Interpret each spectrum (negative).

dict(spectrum_id="S1", prec_mz=810.5683, charge="1-", peakList=[(78.958, 5, "O3P-"), (152.996, 8, "C3H6O5P-"), (277.219, 13, "C18H29O2-"), (283.266, 14, "C18H35O2-"), (303.234, 100, "C20H31O2-"), (419.260, 9, "C28H35O3-"), (437.270, 3), (464.318, 11), (723.495, 8), (750.548, 32, "C43H77NO7P- (C2H4O2 lost)")])
Interpretation: Ion C45H81NO9P-, likely [M+HCOO]- of C44H80NO7P; structure open. Class: Glycerophospholipids. tR 9.8 min. Energy setting: 25.

dict(spectrum_id="S2", prec_mz=704.5262, charge="1-", peakList=[(168.043, 3), (227.202, 5, "C14H27O2-"), (241.218, 100, "C15H29O2-"), (255.234, 56, "C16H31O2-"), (480.311, 4, "C23H47NO7P-"), (704.526, 17, "precursor")])
Interpretation: Composition C38H75NO8P-; not identified further. Class: Glycerophospholipids. tR 9.8 min. Energy setting: 25.

dict(spectrum_id="S3", prec_mz=899.5681, charge="1-", peakList=[(152.996, 10, "C3H6O5P-"), (190.904, 4), (223.000, 5), (241.013, 31, "C6H10O8P-"), (295.266, 9, "C19H35O2-"), (297.282, 18, "C19H37O2-"), (303.235, 21, "C20H31O2-"), (305.250, 13, "C20H33O2-"), (317.249, 9, "C21H33O2-"), (433.275, 8, "C29H37O3-"), (479.411, 5, "C30H55O4-"), (595.322, 9), (676.209, 4), (899.570, 100, "precursor")])
Interpretation: Lipid: PI 39:4 (C48H85O13P, [M-H]-). Only the total of carbons and double bonds is known. tR 9.8 min. Energy setting: 25.

dict(spectrum_id="S4", prec_mz=834.5304, charge="1-", peakList=[(78.958, 12), (152.996, 17, "C3H6O5P-"), (229.196, 6, "C17H25-"), (283.242, 24), (283.267, 30), (303.235, 4), (327.234, 100, "C22H31O2-"), (399.961, 3), (419.258, 26, "C21H40O6P-"), (437.264, 13), (446.307, 7), (464.318, 22, "C30H42NO3-"), (747.509, 15), (774.546, 44), (834.538, 3, "precursor")])
Interpretation: Composition C46H77NO10P-; not identified further. Class: Glycerophospholipids. tR 9.8 min. Energy setting: 25.

dict(spectrum_id="S5", prec_mz=786.5320, charge="1-", peakList=[(78.958, 38), (96.969, 6), (152.996, 71, "C3H6O5P-"), (251.202, 17, "C16H27O2-"), (255.234, 3), (277.218, 21, "C18H29O2-"), (279.234, 39, "C18H31O2-"), (281.250, 56, "C18H33O2-"), (283.265, 100, "C18H35O2-"), (415.226, 14, "C21H36O6P-"), (417.243, 28, "C21H38O6P-"), (419.258, 63, "C21H40O6P-"), (435.252, 10, "C21H40O7P-"), (437.269, 27, "C21H42O7P-"), (699.500, 92, "C39H72O8P- (C3H5NO2 lost)"), (726.549, 12), (786.531, 25, "precursor")])
Interpretation: [M-H]- of PS 36:2, C42H78NO10P (rule-based lipid annotation). Sum composition; the individual chains are not resolved. tR 9.8 min. Energy setting: 25.

dict(spectrum_id="S6", prec_mz=774.5356, charge="1-", peakList=[(78.958, 20), (152.995, 41, "C3H6O5P-"), (253.218, 60, "C16H29O2-"), (255.234, 21, "C16H31O2-"), (265.217, 18), (269.249, 26, "C17H33O2-"), (279.234, 74, "C18H31O2-"), (280.237, 23), (281.250, 65, "C18H33O2-"), (282.253, 21), (283.241, 46), (327.234, 100, "C22H31O2-"), (405.244, 20, "C20H38O6P-"), (417.245, 19, "C28H33O3-"), (446.301, 13), (464.316, 35, "C23H47NO6P-"), (687.500, 30, "C38H72O8P- (C3H5NO2 lost)"), (714.549, 60)])
Interpretation: Ion C41H77NO10P-, likely [M-H]- of C41H78NO10P; structure open. Class: Glycerophospholipids. tR 9.8 min. Energy setting: 25.

dict(spectrum_id="S7", prec_mz=875.5684, charge="1-", peakList=[(78.958, 5), (89.024, 7), (113.024, 4, "C5H5O3-"), (152.996, 9, "C3H6O5P-"), (241.013, 35, "C6H10O8P-"), (281.251, 27), (295.266, 31, "C19H35O2-"), (297.040, 7, "C9H14O9P-"), (431.257, 10, "C22H40O6P-"), (448.907, 4), (579.306, 6), (593.313, 8, "C28H50O11P-"), (752.435, 4), (772.086, 4), (875.568, 100, "precursor")])
Interpretation: Lipid: PI 18:1_19:1 (C46H85O13P, [M-H]-). tR 9.9 min. Energy setting: 25.

dict(spectrum_id="S8", prec_mz=760.5158, charge="1-", peakList=[(78.958, 5), (152.996, 8, "C3H6O5P-"), (227.202, 60, "C14H27O2-"), (251.202, 6, "C16H27O2-"), (253.218, 100, "C16H29O2-"), (255.234, 14, "C16H31O2-"), (281.250, 13, "C18H33O2-"), (283.266, 10, "C18H35O2-"), (391.227, 7, "C19H36O6P-"), (419.258, 6, "C21H40O6P-"), (464.317, 7, "C23H47NO6P-"), (490.332, 4, "C25H49NO6P-"), (673.485, 14, "C37H70O8P- (C3H5NO2 lost)"), (700.532, 53), (760.516, 4, "precursor")])
Interpretation: Composition C40H75NO10P-; not identified further. Class: Glycerophospholipids. tR 9.9 min. Energy setting: 25.

dict(spectrum_id="S9", prec_mz=749.5846, charge="1-", peakList=[(78.958, 9), (152.996, 6, "C3H6O5P-"), (168.043, 19, "C4H11NO4P-"), (253.218, 3), (255.234, 16, "C16H31O2-"), (283.265, 17, "C18H35O2-"), (419.260, 4), (689.562, 100, "C38H78N2O6P- (C2H4O2 lost)")])
Interpretation: Fragments are those of a sphingomyelin. Mass fits SM 34:0;O2, C39H81N2O6P, as [M+HCOO]-. Only the total of carbons and double bonds is known. tR 9.9 min. Energy setting: 25.

dict(spectrum_id="S10", prec_mz=834.5690, charge="1-", peakList=[(78.958, 12, "O3P-"), (152.996, 32, "C3H6O5P-"), (229.197, 12, "C17H25-"), (281.250, 22, "C18H33O2-"), (283.240, 18), (283.272, 59), (285.246, 9), (303.235, 18, "C20H31O2-"), (304.238, 19), (305.241, 11), (327.235, 100, "C22H31O2-"), (419.260, 40, "C28H35O3-"), (437.269, 17, "C21H42O7P-"), (446.308, 9, "C30H40NO2-"), (464.314, 26), (747.506, 18), (766.540, 15, "C43H77NO8P- (C4H4O lost)"), (774.551, 61)])
Interpretation: Composition C47H81NO9P-; not identified further. Class: Glycerophospholipids. tR 9.9 min. Energy setting: 25.

dict(spectrum_id="S11", prec_mz=738.5109, charge="1-", peakList=[(140.011, 5, "C2H7NO4P-"), (255.234, 45, "C16H31O2-"), (259.244, 8, "C19H31-"), (303.234, 100, "C20H31O2-"), (452.281, 8, "C21H43NO7P-"), (738.512, 16, "precursor")])
Interpretation: Fragments are those of a phosphatidylethanolamine. Mass fits PE 16:0_20:4, C41H74NO8P, as [M-H]-. Double-bond positions are not determined. tR 9.9 min. Energy setting: 25.

dict(spectrum_id="S12", prec_mz=852.5790, charge="1-", peakList=[(168.043, 9, "C4H11NO4P-"), (224.070, 5, "C7H15NO5P-"), (231.213, 3), (255.234, 60, "C16H31O2-"), (257.229, 12, "C19H29-"), (281.249, 12, "C18H33O2-"), (283.265, 35, "C18H35O2-"), (285.259, 24, "C21H33-"), (301.218, 70, "C20H29O2-"), (303.234, 20, "C20H31O2-"), (329.250, 100, "C22H33O2-"), (462.303, 3), (480.312, 12, "C23H47NO7P-"), (508.346, 6), (792.557, 74, "C45H79NO8P- (C2H4O2 lost)")])
Interpretation: Fragments are those of a phosphatidylcholine. Mass fits PC 38:5, C46H82NO8P, as [M+HCOO]-. tR 9.9 min. Energy setting: 25.

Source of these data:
Source: Homo sapiens
Mass spectrometer: ABI Sciex 6600 TripleTOF
Preparation in this study: Cells washed with PBS, extracted with cold methanol/acetonitrile (1:1), dried, redissolved in acetonitrile/water; HILIC (BEH Amide) with ammonium acetate/hydroxide and acetonitrile gradient; AB Sciex 6600 TripleTOF, positive and negative modes.
This injection: material: Cultured cells; strain: PLC/PRF/5 (PLC) hepatocellular carcinoma cell line; genotype: circLARP2 knockout; chromatography: HILIC; ACQUITY UPLC BEH Amide (100 x 2.1mm,1.7um)
Study: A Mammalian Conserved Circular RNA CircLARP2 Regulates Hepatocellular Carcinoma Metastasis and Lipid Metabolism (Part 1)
